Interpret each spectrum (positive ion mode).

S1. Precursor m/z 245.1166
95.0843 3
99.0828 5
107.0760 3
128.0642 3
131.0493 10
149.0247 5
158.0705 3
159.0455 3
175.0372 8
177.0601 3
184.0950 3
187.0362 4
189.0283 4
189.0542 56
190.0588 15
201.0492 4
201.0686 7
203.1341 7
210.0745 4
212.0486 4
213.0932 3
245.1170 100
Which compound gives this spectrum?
Ion C15H17O3+, likely [M+H]+ of C15H16O3; structure open. Likely class: Coumarins and derivatives. (p = 0.90). Observed at 556 s.
Ranked candidates: 0.25 Osthole, COc1ccc2ccc(=O)oc2c1CC=C(C)C as [M+H]+; 0.04 Osthol, COc1ccc2ccc(=O)oc2c1CCC(C)(C)O as [M+H-H2O]+; 0.04 7-methoxy-8-pent-2-enylchromen-2-one, CCC=CCc1c(OC)ccc2ccc(=O)oc12 as [M+H]+; 0.04 7-methoxy-8-(3-methylbut-3-enyl)chromen-2-one, C=C(C)CCc1c(OC)ccc2ccc(=O)oc12 as [M+H]+; 0.63 other
Peaks: m/z 95.0843 C7H11+ (loss of C8H6O3); m/z 131.0493 C9H7O+ (loss of C6H10O2); m/z 175.0372 C10H7O3+ (loss of C5H10); m/z 189.0542 C11H9O3+ (loss of C4H8); m/z 245.1170 C15H17O3+ precursor

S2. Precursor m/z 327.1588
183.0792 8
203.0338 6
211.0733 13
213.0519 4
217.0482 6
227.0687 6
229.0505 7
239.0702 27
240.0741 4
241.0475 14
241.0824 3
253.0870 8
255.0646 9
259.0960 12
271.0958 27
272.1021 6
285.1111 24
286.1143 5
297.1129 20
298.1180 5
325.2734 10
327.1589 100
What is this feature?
Ion C20H23O4+, likely [M+H]+ of C20H22O4; structure open. (p = 0.98). Observed at 569 s.
Ranked candidates for C20H22O4 [M+H]+: 0.29 Dentatin, C=CC(C)(C)c1c2c(c(OC)c3ccc(=O)oc13)C=CC(C)(C)O2; 0.17 C=CC(C)(C)c1c(OC)c2c(c3ccc(=O)oc13)OC(C)(C)C=C2; 0.54 other
Peaks: m/z 183.0792 C13H11O+ (loss of C7H12O3); m/z 203.0338 C11H7O4+ (loss of C9H16); m/z 211.0733 C14H11O2+ (loss of C6H12O2); m/z 217.0482 C12H9O4+ (loss of C8H14); m/z 227.0687 C14H11O3+ (loss of C6H12O); m/z 239.0702 C15H11O3+ (loss of C5H12O); m/z 241.0475 C14H9O4+ (loss of C6H14); m/z 255.0646 C15H11O4+ (loss of C5H12); m/z 259.0960 C15H15O4+ (loss of C5H8); m/z 271.0958 C16H15O4+ (loss of C4H8); m/z 285.1111 C17H17O4+ (loss of C3H6); m/z 297.1129 C18H17O4+ (loss of C2H6); m/z 327.1589 C20H23O4+ precursor

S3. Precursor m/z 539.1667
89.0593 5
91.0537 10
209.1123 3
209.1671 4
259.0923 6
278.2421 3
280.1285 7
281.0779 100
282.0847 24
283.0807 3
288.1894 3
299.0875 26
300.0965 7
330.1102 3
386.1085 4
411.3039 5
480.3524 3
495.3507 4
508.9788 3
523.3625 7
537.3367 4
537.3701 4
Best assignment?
Composition C30H28NaO8+; not identified further. (p = 0.99). Observed at 544 s.
Peaks: m/z 91.0537 C7H7+; m/z 259.0923 C13H16NaO4+; m/z 282.0847 C15H15NaO4+•; m/z 299.0875 C15H16NaO5+

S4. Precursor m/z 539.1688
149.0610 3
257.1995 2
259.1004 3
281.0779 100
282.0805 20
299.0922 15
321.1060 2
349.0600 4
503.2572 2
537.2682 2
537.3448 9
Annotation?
Composition C30H28NaO8+; not identified further. (p = 0.99). Observed at 540 s.
Peaks: m/z 299.0922 C17H15O5+

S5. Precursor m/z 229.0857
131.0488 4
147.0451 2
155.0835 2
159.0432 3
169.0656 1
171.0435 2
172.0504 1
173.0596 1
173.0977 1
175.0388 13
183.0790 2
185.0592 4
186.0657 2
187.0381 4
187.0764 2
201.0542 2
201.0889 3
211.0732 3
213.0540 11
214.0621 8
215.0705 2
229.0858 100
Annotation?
Ion C14H13O3+, likely [M+H]+ of C14H12O3; structure open. (p = 0.96). Observed at 589 s.
Ranked candidates for C14H12O3 [M+H]+: 0.19 Seselin, CC1(C)C=Cc2c(ccc3ccc(=O)oc23)O1; 0.11 Xanthyletin, CC1(C)C=Cc2cc3ccc(=O)oc3cc2O1; 0.70 other
Peaks: m/z 131.0488 C9H7O+ (loss of C5H6O2); m/z 159.0432 C10H7O2+ (loss of C4H6O); m/z 171.0435 C11H7O2+ (loss of C3H6O); m/z 173.0596 C11H9O2+ (loss of C3H4O); m/z 175.0388 C10H7O3+ (loss of C4H6); m/z 183.0790 C13H11O+ (loss of CH2O2); m/z 185.0592 C12H9O2+ (loss of C2H4O); m/z 186.0657 C12H10O2+•; m/z 187.0381 C11H7O3+ (loss of C3H6); m/z 201.0542 C12H9O3+ (loss of C2H4); m/z 201.0889 C13H13O2+ (loss of CO); m/z 211.0732 C14H11O2+ (loss of H2O); m/z 213.0540 C13H9O3+ (loss of CH4); m/z 214.0621 C13H10O3+•; m/z 215.0705 C13H11O3+ (loss of CH2); m/z 229.0858 C14H13O3+ precursor

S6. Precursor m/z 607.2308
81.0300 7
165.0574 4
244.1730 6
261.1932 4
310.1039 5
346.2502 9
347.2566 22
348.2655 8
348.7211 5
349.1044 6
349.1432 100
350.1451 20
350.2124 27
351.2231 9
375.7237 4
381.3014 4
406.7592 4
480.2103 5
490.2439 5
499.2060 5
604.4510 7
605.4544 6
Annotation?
No confident match or formula. Observed at 586 s.

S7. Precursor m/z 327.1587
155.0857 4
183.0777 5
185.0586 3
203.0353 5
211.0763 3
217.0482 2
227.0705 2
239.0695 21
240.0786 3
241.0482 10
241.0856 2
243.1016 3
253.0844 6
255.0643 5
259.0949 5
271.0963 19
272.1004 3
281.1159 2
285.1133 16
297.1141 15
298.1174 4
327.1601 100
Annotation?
Ion C20H23O4+, likely [M+H]+ of C20H22O4; structure open. (p = 0.98). Observed at 594 s.
Ranked candidates for C20H22O4 [M+H]+: 0.29 Dentatin, C=CC(C)(C)c1c2c(c(OC)c3ccc(=O)oc13)C=CC(C)(C)O2; 0.17 C=CC(C)(C)c1c(OC)c2c(c3ccc(=O)oc13)OC(C)(C)C=C2; 0.54 other
Peaks: m/z 155.0857 C12H11+ (loss of C8H12O4); m/z 185.0586 C12H9O2+ (loss of C8H14O2); m/z 217.0482 C12H9O4+ (loss of C8H14); m/z 227.0705 C14H11O3+ (loss of C6H12O); m/z 239.0695 C15H11O3+ (loss of C5H12O); m/z 240.0786 C15H12O3+•; m/z 241.0482 C14H9O4+ (loss of C6H14); m/z 241.0856 C15H13O3+ (loss of C5H10O); m/z 243.1016 C15H15O3+ (loss of C5H8O); m/z 253.0844 C16H13O3+ (loss of C4H10O); m/z 255.0643 C15H11O4+ (loss of C5H12); m/z 259.0949 C15H15O4+ (loss of C5H8); m/z 271.0963 C16H15O4+ (loss of C4H8); m/z 281.1159 C18H17O3+ (loss of C2H6O); m/z 327.1601 C20H23O4+ precursor

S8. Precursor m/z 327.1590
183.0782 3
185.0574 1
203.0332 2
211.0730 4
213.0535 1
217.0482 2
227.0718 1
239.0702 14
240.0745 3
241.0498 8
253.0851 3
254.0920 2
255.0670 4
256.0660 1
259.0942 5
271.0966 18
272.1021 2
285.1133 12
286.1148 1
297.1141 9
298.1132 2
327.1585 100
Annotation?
Ion C20H23O4+, likely [M+H]+ of C20H22O4; structure open. (p = 0.99). Observed at 536 s.
Ranked candidates for C20H22O4 [M+H]+: 0.29 Dentatin, C=CC(C)(C)c1c2c(c(OC)c3ccc(=O)oc13)C=CC(C)(C)O2; 0.17 C=CC(C)(C)c1c(OC)c2c(c3ccc(=O)oc13)OC(C)(C)C=C2; 0.54 other
Peaks: m/z 203.0332 C11H7O4+ (loss of C9H16); m/z 211.0730 C14H11O2+ (loss of C6H12O2); m/z 213.0535 C13H9O3+ (loss of C7H14O); m/z 217.0482 C12H9O4+ (loss of C8H14); m/z 239.0702 C15H11O3+ (loss of C5H12O); m/z 241.0498 C14H9O4+ (loss of C6H14); m/z 253.0851 C16H13O3+ (loss of C4H10O); m/z 254.0920 C16H14O3+•; m/z 259.0942 C15H15O4+ (loss of C5H8); m/z 271.0966 C16H15O4+ (loss of C4H8); m/z 327.1585 C20H23O4+ precursor

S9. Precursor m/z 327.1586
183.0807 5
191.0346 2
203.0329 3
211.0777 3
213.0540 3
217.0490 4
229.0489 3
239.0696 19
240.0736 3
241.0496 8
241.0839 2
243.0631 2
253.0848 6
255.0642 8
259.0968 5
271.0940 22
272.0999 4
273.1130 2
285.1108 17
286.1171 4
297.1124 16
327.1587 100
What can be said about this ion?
Ion C20H23O4+, likely [M+H]+ of C20H22O4; structure open. (p = 0.98). Observed at 609 s.
Ranked candidates for C20H22O4 [M+H]+: 0.29 Dentatin, C=CC(C)(C)c1c2c(c(OC)c3ccc(=O)oc13)C=CC(C)(C)O2; 0.17 C=CC(C)(C)c1c(OC)c2c(c3ccc(=O)oc13)OC(C)(C)C=C2; 0.54 other
Peaks: m/z 183.0807 C13H11O+ (loss of C7H12O3); m/z 203.0329 C11H7O4+ (loss of C9H16); m/z 213.0540 C13H9O3+ (loss of C7H14O); m/z 217.0490 C12H9O4+ (loss of C8H14); m/z 229.0489 C13H9O4+ (loss of C7H14); m/z 239.0696 C15H11O3+ (loss of C5H12O); m/z 241.0496 C14H9O4+ (loss of C6H14); m/z 241.0839 C15H13O3+ (loss of C5H10O); m/z 243.0631 C14H11O4+ (loss of C6H12); m/z 253.0848 C16H13O3+ (loss of C4H10O); m/z 255.0642 C15H11O4+ (loss of C5H12); m/z 259.0968 C15H15O4+ (loss of C5H8); m/z 271.0940 C16H15O4+ (loss of C4H8); m/z 273.1130 C16H17O4+ (loss of C4H6); m/z 285.1108 C17H17O4+ (loss of C3H6); m/z 297.1124 C18H17O4+ (loss of C2H6); m/z 327.1587 C20H23O4+ precursor

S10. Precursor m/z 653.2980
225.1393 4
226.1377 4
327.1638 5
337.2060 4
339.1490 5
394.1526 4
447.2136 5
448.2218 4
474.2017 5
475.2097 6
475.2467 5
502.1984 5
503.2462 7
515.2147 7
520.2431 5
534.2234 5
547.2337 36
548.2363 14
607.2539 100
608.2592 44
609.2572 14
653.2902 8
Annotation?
Ion C37H41N4O7+, likely [M+H]+ of C37H40N4O7; structure open. Likely class: Tetrapyrroles and derivatives. (p = 0.94). Observed at 524 s.
Peaks: m/z 327.1638 C14H23N4O5+; m/z 339.1490 C23H19N2O+; m/z 394.1526 C25H20N3O2+; m/z 503.2462 C25H35N4O7+ (loss of C12H6); m/z 515.2147 C30H31N2O6+ (loss of C7H10N2O); m/z 547.2337 C33H31N4O4+ (loss of C4H10O3); m/z 607.2539 C35H35N4O6+ (loss of C2H6O); m/z 653.2902 C37H41N4O7+ precursor

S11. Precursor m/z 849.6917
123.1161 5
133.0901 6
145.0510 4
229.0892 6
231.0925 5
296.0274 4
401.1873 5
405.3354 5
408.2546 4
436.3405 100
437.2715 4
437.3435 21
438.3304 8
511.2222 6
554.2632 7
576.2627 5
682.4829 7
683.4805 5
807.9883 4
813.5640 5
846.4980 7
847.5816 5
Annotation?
Unknown. Observed at 582 s.

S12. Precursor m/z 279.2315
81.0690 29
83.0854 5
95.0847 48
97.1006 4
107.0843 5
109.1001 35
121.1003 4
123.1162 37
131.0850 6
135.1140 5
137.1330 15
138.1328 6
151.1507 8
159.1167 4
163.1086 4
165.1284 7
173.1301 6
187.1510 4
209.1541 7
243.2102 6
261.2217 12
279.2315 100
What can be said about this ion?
Composition C18H31O2+; not identified further. Likely class: Fatty Acyls. (p = 1.00). Observed at 531 s.
Peaks: m/z 81.0690 C6H9+ (loss of C12H22O2); m/z 83.0854 C6H11+ (loss of C12H20O2); m/z 95.0847 C7H11+ (loss of C11H20O2); m/z 97.1006 C7H13+ (loss of C11H18O2); m/z 107.0843 C8H11+ (loss of C10H20O2); m/z 109.1001 C8H13+ (loss of C10H18O2); m/z 121.1003 C9H13+ (loss of C9H18O2); m/z 123.1162 C9H15+ (loss of C9H16O2); m/z 131.0850 C10H11+ (loss of C8H20O2); m/z 137.1330 C10H17+ (loss of C8H14O2); m/z 209.1541 C13H21O2+ (loss of C5H10); m/z 243.2102 C18H27+ (loss of 2 H2O); m/z 261.2217 C18H29O+ (loss of H2O); m/z 279.2315 C18H31O2+ precursor

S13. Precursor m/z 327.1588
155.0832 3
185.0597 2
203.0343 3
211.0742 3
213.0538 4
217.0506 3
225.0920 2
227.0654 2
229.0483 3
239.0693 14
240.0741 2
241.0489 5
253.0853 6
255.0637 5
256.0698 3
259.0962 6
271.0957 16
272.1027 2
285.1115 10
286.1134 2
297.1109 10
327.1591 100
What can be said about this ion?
Ion C20H23O4+, likely [M+H]+ of C20H22O4; structure open. (p = 0.99). Observed at 582 s.
Ranked candidates for C20H22O4 [M+H]+: 0.29 Dentatin, C=CC(C)(C)c1c2c(c(OC)c3ccc(=O)oc13)C=CC(C)(C)O2; 0.17 C=CC(C)(C)c1c(OC)c2c(c3ccc(=O)oc13)OC(C)(C)C=C2; 0.54 other
Peaks: m/z 185.0597 C12H9O2+ (loss of C8H14O2); m/z 203.0343 C11H7O4+ (loss of C9H16); m/z 211.0742 C14H11O2+ (loss of C6H12O2); m/z 213.0538 C13H9O3+ (loss of C7H14O); m/z 229.0483 C13H9O4+ (loss of C7H14); m/z 239.0693 C15H11O3+ (loss of C5H12O); m/z 241.0489 C14H9O4+ (loss of C6H14); m/z 253.0853 C16H13O3+ (loss of C4H10O); m/z 255.0637 C15H11O4+ (loss of C5H12); m/z 259.0962 C15H15O4+ (loss of C5H8); m/z 271.0957 C16H15O4+ (loss of C4H8); m/z 272.1027 C16H16O4+•; m/z 285.1115 C17H17O4+ (loss of C3H6); m/z 297.1109 C18H17O4+ (loss of C2H6); m/z 327.1591 C20H23O4+ precursor

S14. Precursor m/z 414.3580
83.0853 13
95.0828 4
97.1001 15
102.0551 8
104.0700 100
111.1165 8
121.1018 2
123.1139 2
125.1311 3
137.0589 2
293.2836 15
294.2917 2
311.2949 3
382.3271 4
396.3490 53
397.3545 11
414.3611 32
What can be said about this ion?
Composition C24H48NO4+; not identified further. (p = 1.00). Observed at 578 s.
Peaks: m/z 83.0853 C6H11+; m/z 97.1001 C7H13+; m/z 102.0551 C4H8NO2+; m/z 104.0700 C4H10NO2+; m/z 111.1165 C8H15+; m/z 293.2836 C20H37O+ (loss of C4H11NO3); m/z 382.3271 C23H44NO3+ (loss of CH4O)

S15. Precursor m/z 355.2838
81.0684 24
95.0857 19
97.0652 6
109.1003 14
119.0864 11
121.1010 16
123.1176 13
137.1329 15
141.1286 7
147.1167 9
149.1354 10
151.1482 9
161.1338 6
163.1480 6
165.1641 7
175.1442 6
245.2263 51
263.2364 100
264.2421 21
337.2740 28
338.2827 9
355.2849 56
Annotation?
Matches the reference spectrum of MG 18:2: C21H38O4, ion [M+H]+. (monoacylglycerol). Observed at 526 s.
Peaks: m/z 81.0684 C6H9+; m/z 95.0857 C7H11+; m/z 97.0652 C6H9O+; m/z 109.1003 C8H13+; m/z 121.1010 C9H13+; m/z 137.1329 C10H17+; m/z 147.1167 C11H15+; m/z 151.1482 C11H19+; m/z 163.1480 C12H19+ (loss of C9H20O4); m/z 165.1641 C12H21+ (loss of C9H18O4); m/z 245.2263 C18H29+ (loss of C3H10O4); m/z 263.2364 C18H31O+ (loss of C3H8O3); m/z 337.2740 C21H37O3+ (loss of H2O); m/z 355.2849 C21H39O4+ precursor

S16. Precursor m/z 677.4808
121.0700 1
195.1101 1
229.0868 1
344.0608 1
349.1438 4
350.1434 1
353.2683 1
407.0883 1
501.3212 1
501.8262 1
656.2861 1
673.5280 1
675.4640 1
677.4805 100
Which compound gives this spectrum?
Unknown. Observed at 559 s.

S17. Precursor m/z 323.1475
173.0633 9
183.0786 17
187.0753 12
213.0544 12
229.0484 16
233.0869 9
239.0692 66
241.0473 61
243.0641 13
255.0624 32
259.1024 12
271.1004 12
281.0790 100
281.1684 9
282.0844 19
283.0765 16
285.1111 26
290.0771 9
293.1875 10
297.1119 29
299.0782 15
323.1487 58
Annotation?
No confident match or formula. Observed at 545 s.

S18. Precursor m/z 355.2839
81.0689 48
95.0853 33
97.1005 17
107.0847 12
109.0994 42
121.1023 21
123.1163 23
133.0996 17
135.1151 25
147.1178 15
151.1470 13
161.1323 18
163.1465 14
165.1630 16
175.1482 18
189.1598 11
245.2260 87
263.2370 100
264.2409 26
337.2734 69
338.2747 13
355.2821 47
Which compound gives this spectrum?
[M+H]+ of MG 18:2, C21H38O4; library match, given at the level the spectrum supports. Double-bond position and branching are not determined. Compound class: monoacylglycerol. Observed at 518 s.
Peaks: m/z 81.0689 C6H9+; m/z 95.0853 C7H11+; m/z 97.1005 C7H13+; m/z 107.0847 C8H11+; m/z 123.1163 C9H15+; m/z 133.0996 C10H13+; m/z 135.1151 C10H15+; m/z 151.1470 C11H19+; m/z 161.1323 C12H17+ (loss of C9H22O4); m/z 163.1465 C12H19+ (loss of C9H20O4); m/z 165.1630 C12H21+ (loss of C9H18O4); m/z 175.1482 C13H19+ (loss of C8H20O4); m/z 245.2260 C18H29+ (loss of C3H10O4); m/z 263.2370 C18H31O+ (loss of C3H8O3); m/z 337.2734 C21H37O3+ (loss of H2O); m/z 355.2821 C21H39O4+ precursor

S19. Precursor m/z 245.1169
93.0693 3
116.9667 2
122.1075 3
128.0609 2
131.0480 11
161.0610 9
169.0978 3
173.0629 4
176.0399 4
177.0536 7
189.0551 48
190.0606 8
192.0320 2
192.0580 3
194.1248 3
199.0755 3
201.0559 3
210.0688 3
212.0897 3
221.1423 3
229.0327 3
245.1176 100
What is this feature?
Composition C15H17O3+; not identified further. (p = 1.00). Observed at 558 s.
Ranked candidates for C15H16O3 [M+H]+: 0.10 Osthole, COc1ccc2ccc(=O)oc2c1CC=C(C)C; 0.09 7-methoxy-8-(3-methylbut-3-enyl)chromen-2-one, C=C(C)CCc1c(OC)ccc2ccc(=O)oc12; 0.81 other
Peaks: m/z 93.0693 C7H9+ (loss of C8H8O3); m/z 131.0480 C9H7O+ (loss of C6H10O2); m/z 177.0536 C10H9O3+ (loss of C5H8); m/z 189.0551 C11H9O3+ (loss of C4H8); m/z 199.0755 C13H11O2+ (loss of C2H6O); m/z 245.1176 C15H17O3+ precursor

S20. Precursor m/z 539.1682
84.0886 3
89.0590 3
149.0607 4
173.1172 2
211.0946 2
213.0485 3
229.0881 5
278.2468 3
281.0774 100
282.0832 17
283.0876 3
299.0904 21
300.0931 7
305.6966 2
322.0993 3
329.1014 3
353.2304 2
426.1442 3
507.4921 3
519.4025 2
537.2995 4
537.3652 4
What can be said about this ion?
Composition C30H28NaO8+; not identified further. (p = 0.99). Observed at 541 s.
Peaks: m/z 281.0774 C15H14NaO4+; m/z 299.0904 C17H15O5+

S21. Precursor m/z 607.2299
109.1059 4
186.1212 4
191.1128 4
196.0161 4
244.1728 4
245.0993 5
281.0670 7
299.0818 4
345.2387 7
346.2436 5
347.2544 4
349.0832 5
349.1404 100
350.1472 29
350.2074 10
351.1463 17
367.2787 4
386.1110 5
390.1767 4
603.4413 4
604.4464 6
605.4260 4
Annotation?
Unassigned. Observed at 583 s.

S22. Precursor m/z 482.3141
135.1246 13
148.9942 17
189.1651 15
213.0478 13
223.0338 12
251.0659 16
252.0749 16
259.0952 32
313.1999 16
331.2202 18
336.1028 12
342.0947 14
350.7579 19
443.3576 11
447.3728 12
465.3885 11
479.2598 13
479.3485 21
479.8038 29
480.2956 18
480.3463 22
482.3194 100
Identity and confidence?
Not annotated. Observed at 553 s.

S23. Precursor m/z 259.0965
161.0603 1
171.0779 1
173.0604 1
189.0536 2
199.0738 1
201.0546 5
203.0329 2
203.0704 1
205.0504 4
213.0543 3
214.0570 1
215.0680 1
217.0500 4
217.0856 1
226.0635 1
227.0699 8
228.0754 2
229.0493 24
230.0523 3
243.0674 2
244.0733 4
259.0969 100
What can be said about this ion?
Composition C15H15O4+; not identified further. Likely class: Coumarins and derivatives. (p = 1.00). Observed at 526 s.
Peaks: m/z 189.0536 C11H9O3+ (loss of C4H6O); m/z 199.0738 C13H11O2+ (loss of C2H4O2); m/z 201.0546 C12H9O3+ (loss of C3H6O); m/z 203.0329 C11H7O4+ (loss of C4H8); m/z 213.0543 C13H9O3+ (loss of C2H6O); m/z 217.0500 C12H9O4+ (loss of C3H6); m/z 227.0699 C14H11O3+ (loss of CH4O); m/z 229.0493 C13H9O4+ (loss of C2H6); m/z 244.0733 C14H12O4+•; m/z 259.0969 C15H15O4+ precursor

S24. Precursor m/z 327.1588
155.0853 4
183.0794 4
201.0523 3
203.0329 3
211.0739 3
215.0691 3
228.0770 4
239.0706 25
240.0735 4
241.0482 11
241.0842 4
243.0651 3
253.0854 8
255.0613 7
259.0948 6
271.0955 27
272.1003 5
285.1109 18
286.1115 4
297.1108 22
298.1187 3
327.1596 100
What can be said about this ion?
Ion C20H23O4+, likely [M+H]+ of C20H22O4; structure open. (p = 0.99). Observed at 596 s.
Ranked candidates for C20H22O4 [M+H]+: 0.29 Dentatin, C=CC(C)(C)c1c2c(c(OC)c3ccc(=O)oc13)C=CC(C)(C)O2; 0.17 C=CC(C)(C)c1c(OC)c2c(c3ccc(=O)oc13)OC(C)(C)C=C2; 0.54 other
Peaks: m/z 155.0853 C12H11+ (loss of C8H12O4); m/z 183.0794 C13H11O+ (loss of C7H12O3); m/z 201.0523 C12H9O3+ (loss of C8H14O); m/z 203.0329 C11H7O4+ (loss of C9H16); m/z 211.0739 C14H11O2+ (loss of C6H12O2); m/z 215.0691 C13H11O3+ (loss of C7H12O); m/z 228.0770 C14H12O3+•; m/z 239.0706 C15H11O3+ (loss of C5H12O); m/z 241.0482 C14H9O4+ (loss of C6H14); m/z 241.0842 C15H13O3+ (loss of C5H10O); m/z 243.0651 C14H11O4+ (loss of C6H12); m/z 253.0854 C16H13O3+ (loss of C4H10O); m/z 259.0948 C15H15O4+ (loss of C5H8); m/z 271.0955 C16H15O4+ (loss of C4H8); m/z 285.1109 C17H17O4+ (loss of C3H6); m/z 297.1108 C18H17O4+ (loss of C2H6); m/z 327.1596 C20H23O4+ precursor

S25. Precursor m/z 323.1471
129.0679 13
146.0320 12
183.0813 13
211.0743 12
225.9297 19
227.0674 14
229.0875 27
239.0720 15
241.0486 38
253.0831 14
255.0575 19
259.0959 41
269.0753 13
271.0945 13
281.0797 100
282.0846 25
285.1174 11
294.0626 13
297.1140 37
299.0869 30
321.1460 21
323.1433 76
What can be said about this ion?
No annotation. Observed at 547 s.

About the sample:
Sample origin: Citrus sinensis
Mass spectrometer: maXis 4G
Preparation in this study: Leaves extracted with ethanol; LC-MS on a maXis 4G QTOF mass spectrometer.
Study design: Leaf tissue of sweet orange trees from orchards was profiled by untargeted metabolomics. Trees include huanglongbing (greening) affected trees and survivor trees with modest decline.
Sample: method: maXis 4G LC-MS; material: leaf; extract: ethanol
Title: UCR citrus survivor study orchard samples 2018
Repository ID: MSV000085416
